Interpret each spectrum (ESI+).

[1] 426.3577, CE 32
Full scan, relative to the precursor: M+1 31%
60.081 (9, C3H10N+), 80.948 (5), 85.028 (100, C4H5O2+), 97.101 (3), 144.103 (3), 237.260 (2), 337.351 (3), 367.287 (5), 426.358 (95, C25H48NO4+ precursor)
ID: acylcarnitine; CAR 18:1; C25H47NO4; [M+H]+. Double-bond position and branching are not determined. tR 875 s.

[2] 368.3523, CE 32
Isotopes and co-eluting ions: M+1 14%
55.055 (3), 57.070 (1), 60.081 (1), 67.054 (2), 69.070 (6, C5H9+), 80.948 (2), 81.070 (3), 83.085 (5, C6H11+), 84.960 (5), 95.086 (4), 97.101 (3), 99.045 (1), 109.102 (2), 111.116 (1), 309.279 (100, C20H37O2+ (C3H9N lost)), 336.113 (2), 354.122 (9), 368.352 (64, C23H46NO2+ precursor)
ID: C23H46NO2+; most likely C23H46NO2 as [M]+. No structure assigned. Likely class: Organonitrogen compounds. (p = 0.92). tR 877 s.

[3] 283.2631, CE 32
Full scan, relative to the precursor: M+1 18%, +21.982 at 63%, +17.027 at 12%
55.055 (1, C4H7+), 57.070 (5, C4H9+), 67.055 (1, C5H7+), 69.070 (1, C5H9+), 71.086 (3, C5H11+), 73.028 (1, C3H5O2+), 81.070 (1, C6H9+), 83.085 (2, C6H11+), 84.960 (1), 85.101 (2, C6H13+), 95.086 (3, C7H11+), 97.101 (1, C7H13+), 109.101 (1, C8H13+), 123.117 (1, C9H15+), 135.118 (1, C10H15+), 283.263 (100, C18H35O2+ precursor)
ID: Ion formula C18H35O2+; adduct and structure open. May be an in-source fragment. (p = 1.00). tR 877 s.

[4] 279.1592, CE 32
57.070 (6, C4H9+), 67.054 (6, C5H7+), 80.948 (6), 81.070 (12, C6H9+), 84.959 (7), 95.086 (11, C7H11+), 109.101 (9, C8H13+), 123.117 (6, C9H15+), 149.024 (100, C8H5O3+), 149.051 (4), 186.991 (5), 205.000 (5), 208.883 (7), 217.000 (11), 232.924 (6), 235.010 (12), 247.012 (6), 265.024 (5)
ID: Ion formula C16H23O4+; adduct and structure open. Likely class: Benzene and substituted derivatives. (p = 1.00). tR 880 s.
Possible structures for C16H22O4 [M+H]+ (probability): Dibutyl phthalate, CCCCOC(=O)c1ccccc1C(=O)OCCCC, p=0.26; O=C1CCC2(CC1)OOC1(O2)C2CC3CC(C2)CC1C3, p=0.09; Diisobutyl phthalate, CC(C)COC(=O)c1ccccc1C(=O)OCC(C)C, p=0.09; none of these, p=0.56

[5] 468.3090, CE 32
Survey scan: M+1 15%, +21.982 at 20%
60.081 (1), 86.096 (8, C5H12N+), 104.107 (1), 125.000 (6, C2H6O4P+), 184.074 (100, C5H15NO4P+), 450.302 (1), 468.309 (3, C22H47NO7P+ precursor)
ID: Ion formula C22H47NO7P+; adduct and structure open. (p = 1.00). tR 880 s.

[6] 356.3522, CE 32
57.070 (6, C4H9+), 58.065 (5, C3H8N+), 73.028 (6, C3H5O2+), 74.877 (5), 80.947 (6), 86.096 (22, C5H12N+), 93.071 (5), 100.112 (41, C6H14N+), 118.121 (6), 134.117 (8, C6H16NO2+), 162.113 (7), 165.092 (7), 202.874 (6), 218.869 (6), 283.262 (44), 290.963 (8), 297.279 (57, C19H37O2+ (C3H9N lost)), 356.354 (100, C22H46NO2+ precursor)
ID: Ion formula C22H46NO2+; adduct and structure open. (p = 0.96). tR 881 s.
Possible structures for C22H45NO2 [M+H]+ (probability): 2-(diethylamino)ethyl hexadecanoate, CCCCCCCCCCCCCCCC(=O)OCCN(CC)CC, p=0.17; none of these, p=0.83

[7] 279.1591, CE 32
57.070 (7, C4H9+), 67.054 (9, C5H7+), 81.070 (15, C6H9+), 84.959 (8), 95.086 (17, C7H11+), 109.101 (10, C8H13+), 123.117 (7, C9H15+), 149.023 (100, C8H5O3+), 186.992 (6), 190.876 (5), 205.001 (6), 208.884 (9), 217.001 (8), 233.067 (6), 235.011 (11), 247.012 (6), 261.222 (5), 265.024 (7)
ID: Ion formula C16H23O4+; adduct and structure open. Likely class: Benzene and substituted derivatives. (p = 1.00). tR 885 s.
Possible structures for C16H22O4 [M+H]+ (probability): Dibutyl phthalate, CCCCOC(=O)c1ccccc1C(=O)OCCCC, p=0.10; Diisobutyl phthalate, CC(C)COC(=O)c1ccccc1C(=O)OCC(C)C, p=0.05; Octyl hydrogen phthalate, CCCCCCCCOC(=O)c1ccccc1C(=O)O, p=0.03; Butyl isobutyl phthalate, CCCCOC(=O)c1ccccc1C(=O)OCC(C)C, p=0.03; none of these, p=0.79

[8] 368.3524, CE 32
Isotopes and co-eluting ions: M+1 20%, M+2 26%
69.070 (9, C5H9+), 80.948 (7), 83.085 (6, C6H11+), 95.085 (4, C7H11+), 283.176 (5), 309.279 (100, C20H37O2+ (C3H9N lost)), 309.343 (2), 309.361 (4), 368.351 (57, C23H46NO2+ precursor)
ID: C23H46NO2+; most likely C23H46NO2 as [M]+. No structure assigned. Likely class: Organonitrogen compounds. (p = 0.93). tR 885 s.

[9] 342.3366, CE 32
80.948 (6), 202.172 (3), 275.807 (3), 283.263 (100, C18H35O2+ (C3H9N lost)), 310.164 (4), 328.186 (5), 342.337 (52, C21H44NO2+ precursor)
ID: Ion formula C21H44NO2+; adduct and structure open. Likely class: Organonitrogen compounds. (p = 0.99). tR 890 s.

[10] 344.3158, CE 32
57.070 (8, C4H9+), 71.086 (5, C5H11+), 74.060 (22, C3H8NO+), 80.948 (3), 85.102 (3, C6H13+), 88.075 (9, C4H10NO+), 116.071 (4, C5H10NO2+), 134.081 (28, C5H12NO3+), 202.874 (7), 218.865 (3), 220.884 (4), 255.233 (14, C16H31O2+ (C4H11NO lost)), 278.942 (8), 284.291 (6), 285.267 (4), 296.953 (10), 314.965 (6), 344.315 (100, C20H42NO3+ precursor)
ID: Ion formula C20H42NO3+; adduct and structure open. (p = 0.96). tR 890 s.

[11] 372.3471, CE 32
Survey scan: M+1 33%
57.070 (4), 71.085 (3), 80.948 (5), 82.944 (2), 83.085 (2), 85.100 (3), 86.096 (3), 88.076 (7, C4H10NO+), 95.085 (2), 283.263 (100, C18H35O2+ (C4H11NO lost)), 287.703 (2), 305.937 (2), 311.294 (4), 312.297 (21), 313.301 (76), 313.385 (2), 323.957 (3), 356.073 (2)
ID: Ion formula C22H46NO3+; adduct and structure open. (p = 0.94). tR 892 s.
Possible structures (probability): 2-hexadecanoyloxyethyl-(2-hydroxyethyl)-dimethylazanium, CCCCCCCCCCCCCCCC(=O)OCC[N+](C)(C)CCO as [M]+, p=0.15; 6-heptadecyl-4-hydroxyoxan-2-one, CCCCCCCCCCCCCCCCCC1CC(O)CC(=O)O1 as [M+NH4]+, p=0.04; none of these, p=0.81

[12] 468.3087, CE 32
60.081 (4), 86.096 (15, C5H12N+), 104.107 (72, C5H14NO+), 125.000 (8, C2H6O4P+), 184.036 (5), 184.073 (100, C5H15NO4P+), 184.102 (2), 285.239 (3), 405.878 (3), 450.293 (8), 468.310 (37, C22H47NO7P+ precursor)
ID: LPC 14:0, C22H46NO7P, [M+H]+; lysophosphatidylcholine by its class-specific fragments. The spectrum gives chain length, not branching or attachment site. tR 897 s.

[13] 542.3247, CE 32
86.097 (10, C5H12N+), 104.107 (4), 125.000 (8, C2H6O4P+), 184.074 (100, C5H15NO4P+), 346.805 (3), 415.274 (3)
ID: LPC 20:5, C28H48NO7P, [M+H]+; lysophosphatidylcholine by its class-specific fragments. Double-bond position and branching are not determined. tR 898 s.

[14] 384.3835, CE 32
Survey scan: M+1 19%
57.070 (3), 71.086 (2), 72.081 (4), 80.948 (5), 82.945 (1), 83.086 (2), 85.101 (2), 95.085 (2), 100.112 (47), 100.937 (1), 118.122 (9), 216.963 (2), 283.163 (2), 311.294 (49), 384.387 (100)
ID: Unassigned. tR 899 s.

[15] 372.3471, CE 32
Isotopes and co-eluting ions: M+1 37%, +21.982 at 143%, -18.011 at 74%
69.070 (4, C5H9+), 71.085 (4), 73.047 (3), 80.948 (5), 83.085 (6, C6H11+), 95.085 (5, C7H11+), 97.101 (6, C7H13+), 109.101 (4), 111.117 (4, C8H15+), 121.102 (3), 203.874 (3), 283.263 (100, C18H35O2+ (C4H11NO lost)), 312.298 (6), 313.301 (20), 319.295 (4), 323.951 (5), 336.323 (3), 356.074 (3)
ID: Ion formula C22H46NO3+; adduct and structure open. (p = 0.94). tR 900 s.
Possible structures (probability): 2-hexadecanoyloxyethyl-(2-hydroxyethyl)-dimethylazanium, CCCCCCCCCCCCCCCC(=O)OCC[N+](C)(C)CCO as [M]+, p=0.15; 6-heptadecyl-4-hydroxyoxan-2-one, CCCCCCCCCCCCCCCCCC1CC(O)CC(=O)O1 as [M+NH4]+, p=0.04; none of these, p=0.81

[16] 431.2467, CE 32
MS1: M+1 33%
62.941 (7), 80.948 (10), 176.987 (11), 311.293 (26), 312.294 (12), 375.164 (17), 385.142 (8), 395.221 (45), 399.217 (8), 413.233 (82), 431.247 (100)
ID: No confident match or formula. tR 905 s.

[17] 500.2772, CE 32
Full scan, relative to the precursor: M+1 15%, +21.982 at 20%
62.060 (41, C2H8NO+), 67.055 (17, C5H7+), 79.054 (16, C6H7+), 81.070 (12, C6H9+), 86.097 (29), 91.054 (20, C7H7+), 93.070 (21, C7H9+), 95.086 (11, C7H11+), 98.984 (13, H4O4P+), 105.070 (16, C8H9+), 107.086 (11, C8H11+), 117.071 (13, C9H9+), 119.086 (16, C9H11+), 131.086 (18, C10H11+), 145.102 (15, C11H13+), 163.016 (13, C5H8O4P+), 328.263 (18, C22H34NO+), 359.258 (100, C23H35O3+)
ID: lysophosphatidylethanolamine; LPE 20:5; C25H42NO7P; [M+H]+. tR 906 s.

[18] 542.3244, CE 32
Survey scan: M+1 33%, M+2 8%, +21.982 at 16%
60.081 (4, C3H10N+), 71.073 (1), 86.096 (17, C5H12N+), 104.107 (70, C5H14NO+), 125.000 (10, C2H6O4P+), 184.073 (100, C5H15NO4P+), 258.112 (1), 524.311 (6), 542.325 (19, C28H49NO7P+ precursor)
ID: LPC 20:5, C28H48NO7P, [M+H]+; lysophosphatidylcholine by its class-specific fragments. tR 907 s.

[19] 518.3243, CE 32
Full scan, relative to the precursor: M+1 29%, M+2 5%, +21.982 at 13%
60.081 (4, C3H10N+), 86.096 (16, C5H12N+), 93.070 (1), 104.107 (72, C5H14NO+), 125.000 (9, C2H6O4P+), 184.074 (100, C5H15NO4P+), 258.111 (2), 335.256 (1), 500.312 (8, C26H47NO6P+ (H2O lost)), 518.324 (25, C26H49NO7P+ precursor)
ID: Fragments are those of a lysophosphatidylcholine. Mass fits LPC 18:3, C26H48NO7P, as [M+H]+. Double-bond position and branching are not determined. tR 907 s.

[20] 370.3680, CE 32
69.070 (2), 71.086 (2), 73.047 (3), 80.948 (3), 84.937 (2), 202.872 (4), 218.869 (2), 220.883 (3), 268.976 (2), 285.012 (3), 304.942 (4), 310.929 (2), 311.294 (100, C20H39O2+ (C3H9N lost)), 322.955 (4), 335.393 (2), 355.066 (2), 365.415 (2), 370.367 (49, C23H48NO2+ precursor)
ID: C23H48NO2+; most likely C23H48NO2 as [M]+. No structure assigned. Likely class: Organonitrogen compounds. (p = 0.98). tR 913 s.
Possible structures for C23H48NO2 [M]+ (probability): Choline stearate, CCCCCCCCCCCCCCCCCC(=O)OCC[N+](C)(C)C, p=0.62; none of these, p=0.38

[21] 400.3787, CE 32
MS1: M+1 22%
57.070 (3), 71.085 (3), 80.948 (2), 83.086 (1), 86.096 (3), 95.086 (2), 134.117 (1), 217.112 (1), 311.294 (100, C20H39O2+ (C4H11NO lost)), 400.378 (31, C24H50NO3+ precursor)
ID: C24H50NO3+; most likely C24H50NO3 as [M]+. No structure assigned. (p = 0.83). tR 913 s.
Possible structures for C24H50NO3 [M]+ (probability): 2-hydroxyethyl-dimethyl-(2-octadecanoyloxyethyl)azanium, CCCCCCCCCCCCCCCCCC(=O)OCC[N+](C)(C)CCO, p=0.49; none of these, p=0.51

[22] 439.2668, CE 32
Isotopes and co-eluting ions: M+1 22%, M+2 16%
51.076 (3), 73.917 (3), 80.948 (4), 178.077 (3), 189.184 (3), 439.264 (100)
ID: No confident match or formula. tR 915 s.

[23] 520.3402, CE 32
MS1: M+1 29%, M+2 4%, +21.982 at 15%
60.081 (2), 86.096 (9, C5H12N+), 104.107 (2), 125.000 (6, C2H6O4P+), 184.073 (100, C5H15NO4P+), 520.341 (2, C26H51NO7P+ precursor)
ID: C26H51NO7P+; most likely C26H50NO7P as [M+H]+. No structure assigned. Likely class: Glycerophospholipids. (p = 0.92). tR 915 s.

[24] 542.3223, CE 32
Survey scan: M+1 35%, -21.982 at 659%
55.055 (3), 67.054 (6, C5H7+), 69.070 (5, C5H9+), 71.073 (2), 81.070 (8, C6H9+), 83.086 (3), 86.096 (27, C5H12N+), 93.070 (2), 95.086 (8, C7H11+), 97.101 (2), 104.107 (3), 109.101 (4), 123.117 (2), 146.982 (100, C2H5NaO4P+), 337.273 (29, C21H37O3+), 359.255 (6, C21H36NaO3+), 483.248 (50, C23H41NaO7P+ (C3H9N lost)), 542.322 (30, C26H50NNaO7P+ precursor)
ID: C26H50NNaO7P+; most likely C26H50NO7P as [M+Na]+. No structure assigned. Likely class: Glycerophospholipids. (p = 0.98). tR 915 s.

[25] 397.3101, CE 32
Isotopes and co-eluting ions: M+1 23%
81.070 (8, C6H9+), 93.070 (4, C7H9+), 95.086 (5, C7H11+), 105.070 (7, C8H9+), 107.086 (5, C8H11+), 109.101 (5, C8H13+), 119.086 (4, C9H11+), 121.101 (3, C9H13+), 131.086 (5, C10H11+), 133.102 (8, C10H13+), 145.101 (9, C11H13+), 147.117 (7, C11H15+), 159.117 (15, C12H15+), 161.133 (8, C12H17+), 173.132 (4, C13H17+), 199.149 (4), 213.165 (5, C16H21+), 397.311 (100, C27H41O2+ precursor)
ID: Ion formula C27H41O2+; adduct and structure open. Likely class: Steroids and steroid derivatives. (p = 1.00). tR 917 s.

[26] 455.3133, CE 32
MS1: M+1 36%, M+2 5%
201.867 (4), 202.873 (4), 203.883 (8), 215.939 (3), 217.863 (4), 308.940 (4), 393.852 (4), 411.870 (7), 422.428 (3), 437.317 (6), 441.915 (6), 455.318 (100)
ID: No confident match or formula. tR 917 s.

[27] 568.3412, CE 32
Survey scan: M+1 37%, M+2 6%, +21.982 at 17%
60.081 (2), 86.096 (10, C5H12N+), 87.100 (2), 104.107 (2), 125.000 (8, C2H6O4P+), 184.073 (100, C5H15NO4P+), 185.077 (20)
ID: LPC 22:6, C30H50NO7P, [M+H]+; lysophosphatidylcholine by its class-specific fragments. Double-bond position and branching are not determined. tR 918 s.

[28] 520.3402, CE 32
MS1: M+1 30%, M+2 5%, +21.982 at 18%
60.081 (1), 86.096 (8, C5H12N+), 104.107 (2), 125.000 (6, C2H6O4P+), 184.073 (100, C5H15NO4P+), 520.342 (2, C26H51NO7P+ precursor)
ID: Lipid: LPC 18:2 (C26H50NO7P, [M+H]+). tR 919 s.

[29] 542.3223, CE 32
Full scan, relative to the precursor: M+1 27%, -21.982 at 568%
67.054 (5, C5H7+), 71.073 (3), 80.948 (3), 81.070 (7, C6H9+), 83.085 (3), 86.096 (30, C5H12N+), 95.086 (7, C7H11+), 104.107 (17, C5H14NO+), 109.101 (5, C8H13+), 146.982 (100, C2H5NaO4P+), 184.074 (23), 216.184 (3), 337.274 (33, C21H37O3+), 359.252 (7), 479.183 (3), 483.091 (3), 483.248 (62, C23H41NaO7P+ (C3H9N lost)), 542.323 (38, C26H50NNaO7P+ precursor)
ID: C26H50NNaO7P+; most likely C26H50NO7P as [M+Na]+. No structure assigned. Likely class: Glycerophospholipids. (p = 0.97). tR 919 s.

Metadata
Species: Homo sapiens
MS platform: Thermo Q Exactive HF-X Orbitrap
Study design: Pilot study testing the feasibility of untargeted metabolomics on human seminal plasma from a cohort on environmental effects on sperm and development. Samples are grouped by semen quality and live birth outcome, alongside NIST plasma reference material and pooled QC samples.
Run type: standard
Material: NIST SRM 1950 blood plasma
Sample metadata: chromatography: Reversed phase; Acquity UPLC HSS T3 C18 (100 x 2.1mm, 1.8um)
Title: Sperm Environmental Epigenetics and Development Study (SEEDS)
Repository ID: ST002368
